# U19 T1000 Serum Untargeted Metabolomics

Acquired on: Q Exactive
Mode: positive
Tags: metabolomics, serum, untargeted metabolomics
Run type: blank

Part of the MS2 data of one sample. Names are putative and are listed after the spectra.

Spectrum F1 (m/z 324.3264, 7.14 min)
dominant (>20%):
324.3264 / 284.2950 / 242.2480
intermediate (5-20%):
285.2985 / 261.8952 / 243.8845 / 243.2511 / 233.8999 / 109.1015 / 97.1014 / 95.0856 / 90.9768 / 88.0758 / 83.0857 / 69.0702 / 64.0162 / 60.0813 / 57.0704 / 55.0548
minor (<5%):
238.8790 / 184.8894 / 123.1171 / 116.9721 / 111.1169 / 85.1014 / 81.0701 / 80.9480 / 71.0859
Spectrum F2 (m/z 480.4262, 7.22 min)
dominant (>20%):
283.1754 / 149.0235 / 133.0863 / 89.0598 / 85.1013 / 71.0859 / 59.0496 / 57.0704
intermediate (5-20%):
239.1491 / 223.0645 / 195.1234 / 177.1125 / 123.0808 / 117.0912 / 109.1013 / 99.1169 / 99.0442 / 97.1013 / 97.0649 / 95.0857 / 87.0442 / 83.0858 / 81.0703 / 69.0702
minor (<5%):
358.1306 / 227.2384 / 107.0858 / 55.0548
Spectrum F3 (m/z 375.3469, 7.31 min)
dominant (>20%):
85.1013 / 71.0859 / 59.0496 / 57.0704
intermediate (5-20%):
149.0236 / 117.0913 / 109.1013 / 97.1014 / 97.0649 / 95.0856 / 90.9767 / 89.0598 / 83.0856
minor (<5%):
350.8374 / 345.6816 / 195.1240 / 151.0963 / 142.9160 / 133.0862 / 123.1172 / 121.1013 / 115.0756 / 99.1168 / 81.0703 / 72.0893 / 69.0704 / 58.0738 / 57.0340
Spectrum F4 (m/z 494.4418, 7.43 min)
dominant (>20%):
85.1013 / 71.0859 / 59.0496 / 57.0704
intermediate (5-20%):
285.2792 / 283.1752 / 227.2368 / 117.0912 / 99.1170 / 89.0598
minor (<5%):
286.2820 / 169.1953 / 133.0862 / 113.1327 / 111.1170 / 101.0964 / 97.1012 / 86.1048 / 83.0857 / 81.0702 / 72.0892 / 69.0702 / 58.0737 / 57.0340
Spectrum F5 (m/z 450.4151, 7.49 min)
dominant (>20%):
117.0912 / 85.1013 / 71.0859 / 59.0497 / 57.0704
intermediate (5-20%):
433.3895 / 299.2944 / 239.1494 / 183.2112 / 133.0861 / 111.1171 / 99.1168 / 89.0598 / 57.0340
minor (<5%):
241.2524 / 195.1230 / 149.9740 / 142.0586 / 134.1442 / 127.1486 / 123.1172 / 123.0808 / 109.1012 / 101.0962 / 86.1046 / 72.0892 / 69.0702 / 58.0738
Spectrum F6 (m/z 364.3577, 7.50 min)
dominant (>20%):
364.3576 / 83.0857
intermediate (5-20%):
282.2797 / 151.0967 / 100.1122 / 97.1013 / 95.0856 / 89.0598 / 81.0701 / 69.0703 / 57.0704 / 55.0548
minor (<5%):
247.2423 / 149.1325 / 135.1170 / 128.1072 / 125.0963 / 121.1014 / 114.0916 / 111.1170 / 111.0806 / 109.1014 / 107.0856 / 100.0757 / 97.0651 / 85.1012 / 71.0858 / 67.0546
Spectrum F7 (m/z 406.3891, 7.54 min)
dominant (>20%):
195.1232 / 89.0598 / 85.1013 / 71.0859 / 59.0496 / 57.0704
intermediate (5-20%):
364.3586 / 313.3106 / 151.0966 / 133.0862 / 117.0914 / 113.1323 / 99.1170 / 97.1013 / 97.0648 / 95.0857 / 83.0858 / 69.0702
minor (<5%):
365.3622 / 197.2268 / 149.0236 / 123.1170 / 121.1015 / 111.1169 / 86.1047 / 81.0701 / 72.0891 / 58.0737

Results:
F1 (324.3264): Composition C21H42NO+; not identified further.
Peak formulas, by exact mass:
- 55.0548 = C4H7+
- 57.0704 = C4H9+
- 60.0813 = C3H10N+
- 69.0702 = C5H9+
- 71.0859 = C5H11+
- 81.0701 = C6H9+
- 83.0857 = C6H11+
- 85.1014 = C6H13+
- 88.0758 = C4H10NO+
- 95.0856 = C7H11+
- 97.1014 = C7H13+
- 109.1015 = C8H13+
- 111.1169 = C8H15+
- 242.2480 = C15H32NO+ loss of C6H10
- 284.2950 = C18H38NO+ loss of C3H4
- 324.3264 = precursor
F2 (480.4262): Ion C26H58NO6+, likely [M+NH4]+ of C26H54O6; structure open.
Peak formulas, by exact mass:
- 55.0548 = C4H7+
- 57.0704 = C4H9+
- 59.0496 = C3H7O+
- 69.0702 = C5H9+
- 71.0859 = C5H11+
- 81.0703 = C6H9+
- 83.0858 = C6H11+
- 85.1013 = C6H13+
- 87.0442 = C4H7O2+
- 95.0857 = C7H11+
- 97.0649 = C6H9O+
- 97.1013 = C7H13+
- 99.0442 = C5H7O2+
- 99.1169 = C7H15+
- 107.0858 = C8H11+
- 109.1013 = C8H13+
- 117.0912 = C6H13O2+
- 123.0808 = C8H11O+
- 195.1234 = C8H19O5+
- 227.2384 = C15H31O+
- 239.1491 = C10H23O6+
Structure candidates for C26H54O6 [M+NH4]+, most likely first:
- 2-[2-[2-[2-(2-hexadecoxyethoxy)ethoxy]ethoxy]ethoxy]ethanol, CCCCCCCCCCCCCCCCOCCOCCOCCOCCOCCO (0.43)
- none of these (0.57)
F3 (375.3469): Ion C22H47O4+, likely [M+H]+ of C22H46O4; structure open.
Peak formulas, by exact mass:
- 57.0704 = C4H9+
- 59.0496 = C3H7O+
- 69.0704 = C5H9+
- 71.0859 = C5H11+
- 83.0856 = C6H11+
- 85.1013 = C6H13+
- 95.0856 = C7H11+
- 97.0649 = C6H9O+
- 97.1014 = C7H13+
- 109.1013 = C8H13+
- 117.0913 = C6H13O2+
Structure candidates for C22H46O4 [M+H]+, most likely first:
- 2-[2-[2-(11-methyldodecoxy)propoxy]propoxy]propan-1-ol, CC(C)CCCCCCCCCCOC(C)COC(C)COC(C)CO (0.09)
- CCCCCCCCCCCCCOCC(C)OCC(C)OCC(C)O (in silico) (0.07)
- none of these (0.84)
F4 (494.4418): Ion C27H60NO6+, likely [M+NH4]+ of C27H56O6; structure open. Class: Organooxygen compounds.
Peak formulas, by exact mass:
- 57.0340 = C3H5O+
- 57.0704 = C4H9+
- 59.0496 = C3H7O+
- 71.0859 = C5H11+
- 85.1013 = C6H13+
- 97.1012 = C7H13+
- 99.1170 = C7H15+
- 111.1170 = C8H15+
- 113.1327 = C8H17+
- 117.0912 = C6H13O2+
- 227.2368 = C15H31O+
Structure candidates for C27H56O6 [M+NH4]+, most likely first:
- CCCCCCCCCCCCOCC(C)OCC(C)OCC(C)OCC(C)OCC(C)O (in silico) (0.19)
- CCCCCCCCCCCCOC(C)COC(C)COC(C)COC(C)COC(C)CO (0.12)
- none of these (0.69)
F5 (450.4151): Ion C25H56NO5+, likely [M+NH4]+ of C25H52O5; structure open.
Peak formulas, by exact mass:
- 57.0340 = C3H5O+
- 57.0704 = C4H9+
- 59.0497 = C3H7O+
- 69.0702 = C5H9+
- 71.0859 = C5H11+
- 85.1013 = C6H13+
- 99.1168 = C7H15+
- 111.1171 = C8H15+
- 117.0912 = C6H13O2+
- 127.1486 = C9H19+
- 183.2112 = C13H27+
- 433.3895 = C25H53O5+ loss of NH3
Structure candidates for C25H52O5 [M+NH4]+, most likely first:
- CCCCCCCCCCCCCOCC(C)OCC(C)OCC(C)OCC(C)O (in silico) (0.19)
- none of these (0.81)
F6 (364.3577): Ion C24H46NO+, likely [M+H]+ of C24H45NO; structure open.
Peak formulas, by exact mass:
- 55.0548 = C4H7+
- 57.0704 = C4H9+
- 67.0546 = C5H7+
- 69.0703 = C5H9+
- 71.0858 = C5H11+
- 81.0701 = C6H9+
- 83.0857 = C6H11+
- 85.1012 = C6H13+
- 95.0856 = C7H11+
- 97.0651 = C6H9O+
- 97.1013 = C7H13+
- 100.0757 = C5H10NO+
- 100.1122 = C6H14N+
- 107.0856 = C8H11+
- 109.1014 = C8H13+
- 111.0806 = C7H11O+
- 111.1170 = C8H15+
- 114.0916 = C6H12NO+
- 125.0963 = C8H13O+
- 128.1072 = C7H14NO+
- 135.1170 = C10H15+
- 149.1325 = C11H17+
- 247.2423 = C18H31+ loss of C6H15NO
- 282.2797 = C18H36NO+ loss of C6H10
- 364.3576 = precursor
F7 (406.3891): Ion C23H52NO4+, likely [M+NH4]+ of C23H48O4; structure open.
Peak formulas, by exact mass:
- 57.0704 = C4H9+
- 59.0496 = C3H7O+
- 69.0702 = C5H9+
- 71.0859 = C5H11+
- 81.0701 = C6H9+
- 83.0858 = C6H11+
- 85.1013 = C6H13+
- 95.0857 = C7H11+
- 97.0648 = C6H9O+
- 97.1013 = C7H13+
- 99.1170 = C7H15+
- 113.1323 = C8H17+
- 117.0914 = C6H13O2+
- 151.0966 = C6H15O4+
- 313.3106 = C20H41O2+ loss of C3H11NO2
Structure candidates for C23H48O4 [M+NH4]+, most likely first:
- CCCCCCCCCCCCCCOCC(C)OCC(C)OCC(C)O (0.48)
- 2-[2-(2-tetradecoxypropoxy)propoxy]propan-1-ol, CCCCCCCCCCCCCCOC(C)COC(C)COC(C)CO (0.04)
- none of these (0.48)
